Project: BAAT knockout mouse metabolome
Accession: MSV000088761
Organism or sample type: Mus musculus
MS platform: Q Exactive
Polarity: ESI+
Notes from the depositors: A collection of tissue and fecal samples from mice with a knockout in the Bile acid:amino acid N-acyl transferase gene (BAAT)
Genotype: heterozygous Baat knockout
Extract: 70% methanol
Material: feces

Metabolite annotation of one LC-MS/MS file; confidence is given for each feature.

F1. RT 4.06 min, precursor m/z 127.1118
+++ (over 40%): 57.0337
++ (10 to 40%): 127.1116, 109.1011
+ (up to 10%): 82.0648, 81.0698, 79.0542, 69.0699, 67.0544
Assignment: The ion is C8H15O+. Likely class: Organooxygen compounds.
Peak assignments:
127.1116 C8H15O+ precursor
109.1011 C8H13+ (H2O lost)
81.0698 C6H9+ (C2H6O lost)
67.0544 C5H7+ (C3H8O lost)
57.0337 C3H5O+ (C5H10 lost)

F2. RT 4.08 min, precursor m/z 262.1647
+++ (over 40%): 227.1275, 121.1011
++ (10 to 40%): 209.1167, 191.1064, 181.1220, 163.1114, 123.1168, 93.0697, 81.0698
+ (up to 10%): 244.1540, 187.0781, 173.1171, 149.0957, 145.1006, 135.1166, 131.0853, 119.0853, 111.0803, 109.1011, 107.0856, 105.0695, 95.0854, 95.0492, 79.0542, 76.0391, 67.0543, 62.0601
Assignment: The ion is C12H24NO5+.
Peak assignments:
244.1540 C12H22NO4+ (H2O lost)
227.1275 C12H19O4+ (H2O + NH3 lost)
209.1167 C12H17O3+ (2 H2O + NH3 lost)
191.1064 C12H15O2+ (H9NO3 lost)
181.1220 C11H17O2+ (CH7NO3 lost)
163.1114 C11H15O+ (CH9NO4 lost)
149.0957 C10H13O+
135.1166 C10H15+
123.1168 C9H15+
121.1011 C9H13+
119.0853 C9H11+
109.1011 C8H13+
95.0854 C7H11+
93.0697 C7H9+
81.0698 C6H9+
79.0542 C6H7+
67.0543 C5H7+

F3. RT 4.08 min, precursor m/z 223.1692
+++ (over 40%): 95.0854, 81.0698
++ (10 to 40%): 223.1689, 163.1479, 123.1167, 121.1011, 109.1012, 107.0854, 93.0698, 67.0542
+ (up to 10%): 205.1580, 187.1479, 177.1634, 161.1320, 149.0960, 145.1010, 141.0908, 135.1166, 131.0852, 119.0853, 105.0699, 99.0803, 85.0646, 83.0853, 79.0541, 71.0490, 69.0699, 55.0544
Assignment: The ion is C14H23O2+.
Peak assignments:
223.1689 C14H23O2+ precursor
205.1580 C14H21O+ (H2O lost)
187.1479 C14H19+ (2 H2O lost)
177.1634 C13H21+ (CH2O2 lost)
163.1479 C12H19+ (C2H4O2 lost)
123.1167 C9H15+
121.1011 C9H13+
109.1012 C8H13+
107.0854 C8H11+
95.0854 C7H11+
93.0698 C7H9+
83.0853 C6H11+
81.0698 C6H9+
79.0541 C6H7+
69.0699 C5H9+
67.0542 C5H7+
55.0544 C4H7+

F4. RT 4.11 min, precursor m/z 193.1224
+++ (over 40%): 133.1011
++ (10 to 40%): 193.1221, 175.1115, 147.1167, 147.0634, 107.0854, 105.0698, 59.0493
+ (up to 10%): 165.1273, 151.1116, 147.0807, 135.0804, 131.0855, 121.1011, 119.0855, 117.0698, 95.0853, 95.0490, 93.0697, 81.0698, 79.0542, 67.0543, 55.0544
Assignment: The ion is C12H17O2+.
Peak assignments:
193.1221 C12H17O2+ precursor
175.1115 C12H15O+ (H2O lost)
165.1273 C11H17O+ (CO lost)
147.1167 C11H15+ (CH2O2 lost)
133.1011 C10H13+ (C2H4O2 lost)
131.0855 C10H11+ (C2H6O2 lost)
121.1011 C9H13+ (C3H4O2 lost)
119.0855 C9H11+ (C3H6O2 lost)
107.0854 C8H11+ (C4H6O2 lost)
105.0698 C8H9+ (C4H8O2 lost)
93.0697 C7H9+
79.0542 C6H7+
59.0493 C3H7O+

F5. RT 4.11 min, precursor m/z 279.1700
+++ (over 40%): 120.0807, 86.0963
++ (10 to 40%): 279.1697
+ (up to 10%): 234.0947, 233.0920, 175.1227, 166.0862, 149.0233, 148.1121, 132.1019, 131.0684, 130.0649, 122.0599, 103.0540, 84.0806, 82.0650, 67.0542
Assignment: Level 3: C15H22N2O3 | [M+H]+ | H-Leu-Phe-OH or isomer | CC(C)CC(N)C(=O)NC(Cc1ccccc1)C(=O)O.
Peak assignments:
279.1697 C15H23N2O3+ precursor
166.0862 C9H12NO2+
120.0807 C8H10N+
103.0540 C8H7+
86.0963 C5H12N+
84.0806 C5H10N+

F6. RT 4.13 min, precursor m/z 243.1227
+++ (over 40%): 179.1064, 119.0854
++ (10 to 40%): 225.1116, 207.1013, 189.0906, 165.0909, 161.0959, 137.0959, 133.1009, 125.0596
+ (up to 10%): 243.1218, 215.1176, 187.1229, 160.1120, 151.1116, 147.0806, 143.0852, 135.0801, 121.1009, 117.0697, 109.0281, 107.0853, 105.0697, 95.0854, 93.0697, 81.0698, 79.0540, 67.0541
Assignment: The ion is C12H19O5+.
Peak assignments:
243.1218 C12H19O5+ precursor
225.1116 C12H17O4+ (H2O lost)
207.1013 C12H15O3+ (2 H2O lost)
189.0906 C12H13O2+ (3 H2O lost)
179.1064 C11H15O2+ (CH2O2 + H2O lost)
165.0909 C10H13O2+ (C2H6O3 lost)
161.0959 C11H13O+ (CH6O4 lost)
147.0806 C10H11O+ (C2H8O4 lost)
143.0852 C11H11+
137.0959 C9H13O+
133.1009 C10H13+
125.0596 C7H9O2+
119.0854 C9H11+
117.0697 C9H9+
107.0853 C8H11+
105.0697 C8H9+
93.0697 C7H9+
79.0540 C6H7+
67.0541 C5H7+

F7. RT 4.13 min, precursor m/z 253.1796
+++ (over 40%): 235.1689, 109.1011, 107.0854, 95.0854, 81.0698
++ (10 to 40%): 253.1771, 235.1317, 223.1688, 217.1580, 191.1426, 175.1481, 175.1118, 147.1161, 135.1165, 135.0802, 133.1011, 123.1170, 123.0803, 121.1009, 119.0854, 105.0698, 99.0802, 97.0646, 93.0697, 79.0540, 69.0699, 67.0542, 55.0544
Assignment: Likely formula C15H24O3 ([M+H]+, ion C15H25O3+).
Peak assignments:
253.1771 C15H25O3+ precursor
235.1689 C15H23O2+ (H2O lost)
223.1688 C14H23O2+ (CH2O lost)
217.1580 C15H21O+ (2 H2O lost)
191.1426 C13H19O+ (C2H6O2 lost)
175.1481 C13H19+ (C2H6O3 lost)
175.1118 C12H15O+ (C3H10O2 lost)
147.1161 C11H15+
135.1165 C10H15+
135.0802 C9H11O+
133.1011 C10H13+
123.1170 C9H15+
123.0803 C8H11O+
121.1009 C9H13+
119.0854 C9H11+
109.1011 C8H13+
107.0854 C8H11+
105.0698 C8H9+
99.0802 C6H11O+
97.0646 C6H9O+
95.0854 C7H11+
93.0697 C7H9+
81.0698 C6H9+
79.0540 C6H7+
69.0699 C5H9+
67.0542 C5H7+
55.0544 C4H7+

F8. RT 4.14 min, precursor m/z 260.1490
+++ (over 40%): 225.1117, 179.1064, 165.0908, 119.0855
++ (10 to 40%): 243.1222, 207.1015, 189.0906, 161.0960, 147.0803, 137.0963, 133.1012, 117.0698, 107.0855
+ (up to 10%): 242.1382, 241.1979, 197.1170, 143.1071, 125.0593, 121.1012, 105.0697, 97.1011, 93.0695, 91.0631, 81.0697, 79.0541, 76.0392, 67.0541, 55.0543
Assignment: The ion is C12H22NO5+.
Peak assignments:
243.1222 C12H19O5+ (NH3 lost)
242.1382 C12H20NO4+ (H2O lost)
225.1117 C12H17O4+ (H2O + NH3 lost)
207.1015 C12H15O3+ (2 H2O + NH3 lost)
197.1170 C11H17O3+ (CH5NO2 lost)
189.0906 C12H13O2+ (H9NO3 lost)
179.1064 C11H15O2+ (CH7NO3 lost)
165.0908 C10H13O2+ (C2H9NO3 lost)
161.0960 C11H13O+ (CH9NO4 lost)
147.0803 C10H11O+
143.1071 C8H15O2+
137.0963 C9H13O+
133.1012 C10H13+
125.0593 C7H9O2+
121.1012 C9H13+
119.0855 C9H11+
117.0698 C9H9+
107.0855 C8H11+
105.0697 C8H9+
97.1011 C7H13+
93.0695 C7H9+
81.0697 C6H9+
79.0541 C6H7+
67.0541 C5H7+
55.0543 C4H7+

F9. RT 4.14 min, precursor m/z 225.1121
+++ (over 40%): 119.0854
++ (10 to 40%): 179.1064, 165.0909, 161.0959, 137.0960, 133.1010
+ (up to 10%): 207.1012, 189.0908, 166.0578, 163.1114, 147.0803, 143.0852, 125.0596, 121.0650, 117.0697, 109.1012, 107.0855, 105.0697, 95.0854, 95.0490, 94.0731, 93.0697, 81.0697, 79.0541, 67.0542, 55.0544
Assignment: The ion is C12H17O4+.
Peak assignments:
207.1012 C12H15O3+ (H2O lost)
189.0908 C12H13O2+ (2 H2O lost)
179.1064 C11H15O2+ (CH2O2 lost)
165.0909 C10H13O2+ (C2H4O2 lost)
161.0959 C11H13O+ (CH2O2 + H2O lost)
147.0803 C10H11O+ (C2H6O3 lost)
137.0960 C9H13O+ (C3H4O3 lost)
133.1010 C10H13+ (C2H4O4 lost)
125.0596 C7H9O2+
119.0854 C9H11+
117.0697 C9H9+
107.0855 C8H11+
105.0697 C8H9+
93.0697 C7H9+
79.0541 C6H7+
67.0542 C5H7+

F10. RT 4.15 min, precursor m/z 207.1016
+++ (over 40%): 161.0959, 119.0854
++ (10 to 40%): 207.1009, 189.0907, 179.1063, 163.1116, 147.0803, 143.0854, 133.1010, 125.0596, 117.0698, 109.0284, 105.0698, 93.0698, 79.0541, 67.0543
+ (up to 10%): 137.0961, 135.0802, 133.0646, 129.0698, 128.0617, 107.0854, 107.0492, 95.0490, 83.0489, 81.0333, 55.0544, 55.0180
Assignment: The ion is C12H15O3+.
Peak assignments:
207.1009 C12H15O3+ precursor
189.0907 C12H13O2+ (H2O lost)
179.1063 C11H15O2+ (CO lost)
163.1116 C11H15O+ (CO2 lost)
161.0959 C11H13O+ (CH2O2 lost)
147.0803 C10H11O+ (C2H4O2 lost)
143.0854 C11H11+ (CH2O2 + H2O lost)
137.0961 C9H13O+ (C3H2O2 lost)
135.0802 C9H11O+ (C3H4O2 lost)
133.1010 C10H13+ (C2H2O3 lost)
133.0646 C9H9O+ (C3H6O2 lost)
129.0698 C10H9+ (C2H6O3 lost)
125.0596 C7H9O2+ (C5H6O lost)
119.0854 C9H11+ (C3H4O3 lost)
117.0698 C9H9+ (C3H6O3 lost)
109.0284 C6H5O2+ (C6H10O lost)
107.0854 C8H11+
107.0492 C7H7O+
105.0698 C8H9+
95.0490 C6H7O+
93.0698 C7H9+
83.0489 C5H7O+
81.0333 C5H5O+
79.0541 C6H7+
67.0543 C5H7+
55.0544 C4H7+
55.0180 C3H3O+

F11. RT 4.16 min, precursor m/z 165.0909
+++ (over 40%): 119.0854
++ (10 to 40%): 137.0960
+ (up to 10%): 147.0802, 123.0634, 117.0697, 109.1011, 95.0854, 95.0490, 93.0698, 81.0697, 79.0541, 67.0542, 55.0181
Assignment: The ion is C10H13O2+.
Peak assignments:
147.0802 C10H11O+ (H2O lost)
137.0960 C9H13O+ (CO lost)
119.0854 C9H11+ (CH2O2 lost)
109.1011 C8H13+ (C2O2 lost)
93.0698 C7H9+ (C3H4O2 lost)
67.0542 C5H7+ (C5H6O2 lost)

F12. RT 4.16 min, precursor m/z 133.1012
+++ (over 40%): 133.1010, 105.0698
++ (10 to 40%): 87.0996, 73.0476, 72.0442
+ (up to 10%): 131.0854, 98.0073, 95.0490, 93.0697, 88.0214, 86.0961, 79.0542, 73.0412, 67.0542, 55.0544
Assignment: The ion is C10H13+.
Peak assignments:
133.1010 C10H13+ precursor
105.0698 C8H9+ (C2H4 lost)
79.0542 C6H7+ (C4H6 lost)
67.0542 C5H7+ (C5H6 lost)
55.0544 C4H7+ (C6H6 lost)

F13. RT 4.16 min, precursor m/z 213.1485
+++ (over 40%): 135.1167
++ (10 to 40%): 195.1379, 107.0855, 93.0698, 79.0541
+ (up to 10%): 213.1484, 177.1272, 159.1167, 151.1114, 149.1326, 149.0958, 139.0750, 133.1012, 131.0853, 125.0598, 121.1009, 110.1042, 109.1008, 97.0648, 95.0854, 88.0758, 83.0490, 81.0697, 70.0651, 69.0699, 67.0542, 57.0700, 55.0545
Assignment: The ion is C12H21O3+.
Peak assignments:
213.1484 C12H21O3+ precursor
195.1379 C12H19O2+ (H2O lost)
177.1272 C12H17O+ (2 H2O lost)
149.1326 C11H17+ (CH2O2 + H2O lost)
135.1167 C10H15+ (C2H6O3 lost)
133.1012 C10H13+ (C2H8O3 lost)
125.0598 C7H9O2+ (C5H12O lost)
107.0855 C8H11+
97.0648 C6H9O+
93.0698 C7H9+
83.0490 C5H7O+
81.0697 C6H9+
79.0541 C6H7+
69.0699 C5H9+
67.0542 C5H7+
55.0545 C4H7+

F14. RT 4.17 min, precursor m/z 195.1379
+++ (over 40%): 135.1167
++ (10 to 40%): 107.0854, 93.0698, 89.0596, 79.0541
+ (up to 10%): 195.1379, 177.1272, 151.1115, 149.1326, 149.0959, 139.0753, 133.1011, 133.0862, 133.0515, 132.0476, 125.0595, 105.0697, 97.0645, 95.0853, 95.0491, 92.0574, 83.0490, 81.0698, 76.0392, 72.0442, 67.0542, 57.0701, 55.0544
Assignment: The ion is C12H19O2+.
Peak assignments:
195.1379 C12H19O2+ precursor
177.1272 C12H17O+ (H2O lost)
149.1326 C11H17+ (CH2O2 lost)
135.1167 C10H15+ (C2H4O2 lost)
133.1011 C10H13+ (C2H6O2 lost)
125.0595 C7H9O2+ (C5H10 lost)
107.0854 C8H11+ (C4H8O2 lost)
95.0853 C7H11+
95.0491 C6H7O+
93.0698 C7H9+
83.0490 C5H7O+
81.0698 C6H9+
79.0541 C6H7+
67.0542 C5H7+

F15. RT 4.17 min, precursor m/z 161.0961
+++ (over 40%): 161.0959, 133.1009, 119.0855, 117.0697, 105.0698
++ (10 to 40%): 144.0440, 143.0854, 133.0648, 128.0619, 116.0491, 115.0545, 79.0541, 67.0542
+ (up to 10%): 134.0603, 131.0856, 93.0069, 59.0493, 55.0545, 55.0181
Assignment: The ion is C11H13O+.
Peak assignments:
161.0959 C11H13O+ precursor
143.0854 C11H11+ (H2O lost)
133.1009 C10H13+ (CO lost)
133.0648 C9H9O+ (C2H4 lost)
131.0856 C10H11+ (CH2O lost)
128.0619 C10H8+•
119.0855 C9H11+ (C2H2O lost)
117.0697 C9H9+ (C2H4O lost)
115.0545 C9H7+ (C2H6O lost)
105.0698 C8H9+ (C3H4O lost)
79.0541 C6H7+ (C5H6O lost)
67.0542 C5H7+ (C6H6O lost)
55.0545 C4H7+
55.0181 C3H3O+

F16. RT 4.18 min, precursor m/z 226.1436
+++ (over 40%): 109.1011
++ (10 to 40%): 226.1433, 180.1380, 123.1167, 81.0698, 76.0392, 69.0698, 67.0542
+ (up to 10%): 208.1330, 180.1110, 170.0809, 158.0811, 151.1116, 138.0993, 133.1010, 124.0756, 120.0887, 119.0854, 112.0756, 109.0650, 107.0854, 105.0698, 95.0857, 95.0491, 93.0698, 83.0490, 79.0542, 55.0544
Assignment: The ion is C12H20NO3+.
Peak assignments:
226.1433 C12H20NO3+ precursor
180.1380 C11H18NO+ (CH2O2 lost)
170.0809 C8H12NO3+ (C4H8 lost)
158.0811 C7H12NO3+ (C5H8 lost)
151.1116 C10H15O+ (C2H5NO2 lost)
133.1010 C10H13+ (C2H7NO3 lost)
124.0756 C7H10NO+
123.1167 C9H15+
119.0854 C9H11+
109.1011 C8H13+
107.0854 C8H11+
81.0698 C6H9+
76.0392 C2H6NO2+
69.0698 C5H9+
67.0542 C5H7+

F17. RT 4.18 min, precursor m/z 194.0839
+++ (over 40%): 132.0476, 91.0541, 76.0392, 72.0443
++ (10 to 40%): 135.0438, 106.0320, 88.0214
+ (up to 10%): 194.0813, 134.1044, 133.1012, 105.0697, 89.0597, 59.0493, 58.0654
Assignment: Tentative composition C7H16NO3S+.
Peak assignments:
132.0476 C5H10NOS+ (C2H6O2 lost)
106.0320 C3H8NOS+ (C4H8O2 lost)
91.0541 C7H7+
88.0214 C3H6NS+
76.0392 C2H6NO2+
72.0443 C3H6NO+

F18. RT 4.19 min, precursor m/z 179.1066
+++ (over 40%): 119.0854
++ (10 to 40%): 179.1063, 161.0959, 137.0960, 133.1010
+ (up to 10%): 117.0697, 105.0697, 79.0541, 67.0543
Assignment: Level 3: related to the [M+H-H2O]+ ion of 3-hydroxy-4,6-nonadienoic acid, CCC=CC=CC(O)CC(=O)O, with +C2H2 (+26.0157 Da). Ion formula C11H15O2+. Most simply C2H2 more (two carbons and a double bond), position undetermined. The link is tentative.
Peak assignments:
179.1063 C11H15O2+ precursor
161.0959 C11H13O+ (H2O lost)
137.0960 C9H13O+ (C2H2O lost)
133.1010 C10H13+ (CH2O2 lost)
119.0854 C9H11+ (C2H4O2 lost)
117.0697 C9H9+ (C2H6O2 lost)
105.0697 C8H9+ (C3H6O2 lost)
79.0541 C6H7+
67.0543 C5H7+

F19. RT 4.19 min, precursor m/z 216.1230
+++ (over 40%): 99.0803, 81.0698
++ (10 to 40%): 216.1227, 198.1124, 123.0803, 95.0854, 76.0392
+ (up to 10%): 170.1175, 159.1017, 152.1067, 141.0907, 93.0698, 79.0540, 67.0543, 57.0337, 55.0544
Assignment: Likely formula C10H17NO4 ([M+H]+, ion C10H18NO4+).
Peak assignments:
216.1227 C10H18NO4+ precursor
198.1124 C10H16NO3+ (H2O lost)
170.1175 C9H16NO2+ (CH2O2 lost)
152.1067 C9H14NO+ (CH2O2 + H2O lost)
141.0907 C8H13O2+ (C2H5NO2 lost)
123.0803 C8H11O+ (C2H7NO3 lost)
99.0803 C6H11O+
95.0854 C7H11+
81.0698 C6H9+
79.0540 C6H7+
76.0392 C2H6NO2+
67.0543 C5H7+
55.0544 C4H7+
Chance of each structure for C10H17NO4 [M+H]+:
CC1CCCC(CC(=O)NCC(=O)O)O1 (in silico) 0.09
2-[(2,4,5-trimethyloxolane-3-carbonyl)amino]acetic acid, CC1OC(C)C(C(=O)NCC(=O)O)C1C 0.03
other 0.88

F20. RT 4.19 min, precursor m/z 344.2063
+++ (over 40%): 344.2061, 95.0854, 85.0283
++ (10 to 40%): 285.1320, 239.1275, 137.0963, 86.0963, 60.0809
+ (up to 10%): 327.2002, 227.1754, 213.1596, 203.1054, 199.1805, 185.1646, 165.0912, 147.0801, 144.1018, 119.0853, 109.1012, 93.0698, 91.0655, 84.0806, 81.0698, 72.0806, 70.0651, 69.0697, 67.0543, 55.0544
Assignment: acylcarnitine; CAR 10:2;O2; C17H29NO6; [M+H]+. The places of the oxygens and of any double bond are not determined.
Peak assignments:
344.2061 C17H30NO6+ precursor
285.1320 C14H21O6+ (C3H9N lost)
239.1275 C13H19O4+
165.0912 C10H13O2+
137.0963 C9H13O+
119.0853 C9H11+
109.1012 C8H13+
95.0854 C7H11+
93.0698 C7H9+
86.0963 C5H12N+
85.0283 C4H5O2+
84.0806 C5H10N+
72.0806 C4H10N+
70.0651 C4H8N+
67.0543 C5H7+
60.0809 C3H10N+

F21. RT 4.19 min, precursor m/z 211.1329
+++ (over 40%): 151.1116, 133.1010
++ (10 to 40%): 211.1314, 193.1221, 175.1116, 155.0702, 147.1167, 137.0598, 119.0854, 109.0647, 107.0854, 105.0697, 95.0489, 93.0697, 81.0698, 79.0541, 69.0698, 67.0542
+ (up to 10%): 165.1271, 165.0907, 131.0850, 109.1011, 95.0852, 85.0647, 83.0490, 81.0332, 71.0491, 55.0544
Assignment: Neutral formula C12H18O3 ([M+H]+); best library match Jasmonic acid, SMILES C(=CCC1C(=O)CCC1CC(=O)O)CC. No standard was run, so an isomer is possible.
Peak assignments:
211.1314 C12H19O3+ precursor
193.1221 C12H17O2+ (H2O lost)
175.1116 C12H15O+ (2 H2O lost)
165.1271 C11H17O+ (CH2O2 lost)
155.0702 C8H11O3+ (C4H8 lost)
151.1116 C10H15O+ (C2H4O2 lost)
147.1167 C11H15+ (CH2O2 + H2O lost)
137.0598 C8H9O2+ (C4H10O lost)
133.1010 C10H13+ (C2H6O3 lost)
131.0850 C10H11+ (C2H8O3 lost)
119.0854 C9H11+ (C3H8O3 lost)
109.1011 C8H13+
109.0647 C7H9O+
107.0854 C8H11+
105.0697 C8H9+
95.0852 C7H11+
95.0489 C6H7O+
93.0697 C7H9+
85.0647 C5H9O+
83.0490 C5H7O+
81.0698 C6H9+
79.0541 C6H7+
71.0491 C4H7O+
69.0698 C5H9+
67.0542 C5H7+
55.0544 C4H7+

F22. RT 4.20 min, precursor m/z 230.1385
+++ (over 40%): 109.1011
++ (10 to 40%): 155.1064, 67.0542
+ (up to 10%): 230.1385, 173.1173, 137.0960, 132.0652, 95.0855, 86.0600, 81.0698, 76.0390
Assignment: The ion is C11H20NO4+.
Peak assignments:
230.1385 C11H20NO4+ precursor
155.1064 C9H15O2+ (C2H5NO2 lost)
137.0960 C9H13O+ (C2H7NO3 lost)
109.1011 C8H13+
81.0698 C6H9+
67.0542 C5H7+
